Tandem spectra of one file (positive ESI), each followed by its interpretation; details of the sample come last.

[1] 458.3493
(315.181 100) C16H27O6+
(441.323 39) C25H45O6+ (NH3 lost)
(133.086 23)
(291.232 13)
(165.091 13) C10H13O2+
(89.060 11)
(209.118 10) C12H17O3+
(177.113 9)
(412.735 8)
(251.899 7)
(390.287 5) C20H40NO6+ (C5H8 lost)
(281.774 5)
(232.928 5)
(163.193 5)
(90.977 5)
(453.713 5)
(108.921 5)
(227.126 4)
Result: C25H48NO6+; most likely C25H44O6 as [M+NH4]+. No structure assigned. Class: Benzene and substituted derivatives. CE 20.
Chance of each structure for C25H44O6 [M+NH4]+: CCCCCCC(C)(C)c1ccc(OCCOCCOCCOCCOCCO)cc1, p=0.50; CCCCCCCCCc1ccc(OCCOCCOCCOCCOCCO)cc1, p=0.06; CCC(C)CCC(CC)c1ccc(OCCOCCOCCOCCOCCO)cc1, p=0.04; CCCCCC(C)(CC)c1ccc(OCCOCCOCCOCCOCCO)cc1, p=0.04; something else, p=0.36

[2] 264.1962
(58.065 100) C3H8N+
(228.998 15)
(178.225 6)
Result: C16H26NO2+; most likely C16H25NO2 as [M+H]+. No structure assigned. CE 30.
Chance of each structure for C16H25NO2 [M+H]+: Tramadol, COc1cccc(C2(O)CCCCC2CN(C)C)c1, p=0.15; Desvenlafaxine, CN(C)CC(c1ccc(O)cc1)C1(O)CCCCC1, p=0.04; something else, p=0.81

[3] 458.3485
(315.181 100) C16H27O6+
(441.322 33) C25H45O6+ (NH3 lost)
(133.086 26)
(89.060 13)
(291.232 11)
(165.091 10) C10H13O2+
(209.117 9) C12H17O3+
(177.113 8)
(80.948 8)
(178.226 6)
(412.736 6)
(121.065 5) C8H9O+
(322.793 4)
Result: C25H48NO6+; most likely C25H44O6 as [M+NH4]+. No structure assigned. Class: Benzene and substituted derivatives. CE 20.
Chance of each structure for C25H44O6 [M+NH4]+: CCCCCCC(C)(C)c1ccc(OCCOCCOCCOCCOCCO)cc1, p=0.50; CCCCCCCCCc1ccc(OCCOCCOCCOCCOCCO)cc1, p=0.06; CCC(C)CCC(CC)c1ccc(OCCOCCOCCOCCOCCO)cc1, p=0.04; CCCCCC(C)(CC)c1ccc(OCCOCCOCCOCCOCCO)cc1, p=0.04; something else, p=0.36

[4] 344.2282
(89.060 100) C4H9O2+ (piece *CCOCCO)
(173.013 18)
(133.086 6) C6H13O3+ (piece *CCOCCOCCO)
(87.044 5) C4H7O2+
(342.148 5)
(180.063 4)
Result: Best structure, with high confidence: heptaethylene glycol, OCCOCCOCCOCCOCCOCCOCCO (C14H30O8, [M+NH4]+). Class: Organooxygen compounds. CE 50.
Chance of each structure for C14H30O8 [M+NH4]+: heptaethylene glycol, OCCOCCOCCOCCOCCOCCOCCO, p=0.98; something else, p=0.02

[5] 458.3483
(441.322 100) C25H45O6+ (NH3 lost)
(315.181 76) C16H27O6+
(458.347 20) precursor
(133.086 12)
(412.733 8)
(176.025 7)
(189.906 7)
(281.733 7)
(296.851 7)
(375.399 7)
(255.016 7)
(246.198 7)
(142.897 7)
(291.233 7)
(59.081 6)
(333.092 6)
(110.901 6)
(211.137 5)
Result: C25H48NO6+; most likely C25H44O6 as [M+NH4]+. No structure assigned. CE 15.
Chance of each structure for C25H44O6 [M+NH4]+: CCCCCCC(C)(C)c1ccc(OCCOCCOCCOCCOCCO)cc1, p=0.22; CCCCCCCCCc1ccc(OCCOCCOCCOCCOCCO)cc1, p=0.16; something else, p=0.62

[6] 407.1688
(231.136 100) C13H20NaO2+
(231.102 19) C14H15O3+
(233.027 6) C6H10NaO8+
(199.021 5) C6H8NaO6+
(407.170 4) precursor
Result: C19H28NaO8+; most likely C19H28O8 as [M+Na]+. No structure assigned. CE 25.

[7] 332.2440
(332.244 100) precursor
(255.160 22) C14H23O4+ (C3H11NO lost)
(85.029 15) C4H5O2+
(308.901 9)
(60.081 4) C3H10N+
(153.128 4) C10H17O+
(290.890 2)
(267.872 2)
(135.117 2) C10H15+
(273.103 2)
(309.060 1)
(309.902 1)
(144.102 1) C7H14NO2+
Result: acylcarnitine; CAR 10:0;O; C17H33NO5; [M+H]+. The places of the oxygens and of any double bond are not determined. CE 25.

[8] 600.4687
(89.060 100) C4H9O2+
(184.889 13)
(87.044 12) C4H7O2+
(133.086 6) C6H13O3+
(80.948 4)
(64.977 4)
Result: [M+NH4]+ of C30H62O10: Polidocanol, CCCCCCCCCCCCOCCOCCOCCOCCOCCOCCOCCOCCOCCO, or an isomer much like it. Class: Organooxygen compounds. CE 60.
Chance of each structure for C30H62O10 [M+NH4]+: Polidocanol, CCCCCCCCCCCCOCCOCCOCCOCCOCCOCCOCCOCCOCCO, p=0.44; CCCCCCOCCOCCOCCOCCOCCOCCOCCOCCOCCOCCCCCC, p=0.14; CCCCCCCOCCOCCOCCOCCOCCOCCOCCOCCOCCOCCCCC, p=0.08; something else, p=0.34

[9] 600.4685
(89.060 100) C4H9O2+
(184.889 18)
(178.226 11)
(87.044 10) C4H7O2+
(133.086 9) C6H13O3+
(228.998 9)
(467.895 5)
(166.189 5)
(347.747 4)
(289.980 4)
(64.977 4)
Result: [M+NH4]+ of C30H62O10: Polidocanol, CCCCCCCCCCCCOCCOCCOCCOCCOCCOCCOCCOCCOCCO, or an isomer much like it. Class: Organooxygen compounds. CE 60.
Chance of each structure for C30H62O10 [M+NH4]+: Polidocanol, CCCCCCCCCCCCOCCOCCOCCOCCOCCOCCOCCOCCOCCO, p=0.44; CCCCCCOCCOCCOCCOCCOCCOCCOCCOCCOCCOCCCCCC, p=0.11; CCCCCCCOCCOCCOCCOCCOCCOCCOCCOCCOCCOCCCCC, p=0.08; CCCCCCCCOCCOCCOCCOCCOCCOCCOCCOCCOCCOCCCC, p=0.03; something else, p=0.34

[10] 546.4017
(529.374 100) C29H53O8+ (NH3 lost)
(546.401 74) precursor
(403.233 29) C20H35O8+
(133.086 15)
(291.232 13) C19H31O2+
(89.060 12)
(335.259 10)
(177.113 9)
(427.086 5)
(262.875 5)
(163.212 5)
(513.669 5)
(296.879 5)
(536.985 5)
(392.293 5)
(446.816 5)
(283.176 5) C12H27O7+
(165.092 4) C10H13O2+
Result: C29H56NO8+; most likely C29H52O8 as [M+NH4]+. No structure assigned. Class: Benzene and substituted derivatives. CE 15.
Chance of each structure for C29H52O8 [M+NH4]+: CCCCCCC(C)(C)c1ccc(OCCOCCOCCOCCOCCOCCOCCO)cc1, p=0.31; CCCCCCCCCc1ccc(OCCOCCOCCOCCOCCOCCOCCO)cc1, p=0.15; CCC(C)CCC(CC)c1ccc(OCCOCCOCCOCCOCCOCCOCCO)cc1, p=0.05; CC(C)CCCCCCc1ccc(OCCOCCOCCOCCOCCOCCOCCO)cc1, p=0.04; something else, p=0.45

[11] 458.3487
(441.322 100) C25H45O6+ (NH3 lost)
(315.181 69) C16H27O6+
(458.349 16) precursor
(133.086 9)
(80.948 9)
(89.060 6)
(90.977 5)
(224.800 5)
(420.230 4)
(267.224 4)
(410.492 4)
(330.746 4)
Result: C25H48NO6+; most likely C25H44O6 as [M+NH4]+. No structure assigned. CE 15.
Chance of each structure for C25H44O6 [M+NH4]+: CCCCCCC(C)(C)c1ccc(OCCOCCOCCOCCOCCO)cc1, p=0.23; CCCCCCCCCc1ccc(OCCOCCOCCOCCOCCO)cc1, p=0.16; something else, p=0.61

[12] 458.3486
(441.322 100) C25H45O6+ (NH3 lost)
(315.181 65) C16H27O6+
(458.348 15) precursor
(133.086 11)
(165.091 6) C10H13O2+
(178.225 5)
(209.117 4) C12H17O3+
(80.948 4)
Result: C25H48NO6+; most likely C25H44O6 as [M+NH4]+. No structure assigned. Class: Benzene and substituted derivatives. CE 15.
Chance of each structure for C25H44O6 [M+NH4]+: CCCCCCC(C)(C)c1ccc(OCCOCCOCCOCCOCCO)cc1, p=0.50; CCCCCCCCCc1ccc(OCCOCCOCCOCCOCCO)cc1, p=0.06; CCC(C)CCC(CC)c1ccc(OCCOCCOCCOCCOCCO)cc1, p=0.04; CCCCCC(C)(CC)c1ccc(OCCOCCOCCOCCOCCO)cc1, p=0.04; something else, p=0.36

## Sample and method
Study organism: Homo sapiens
Dataset: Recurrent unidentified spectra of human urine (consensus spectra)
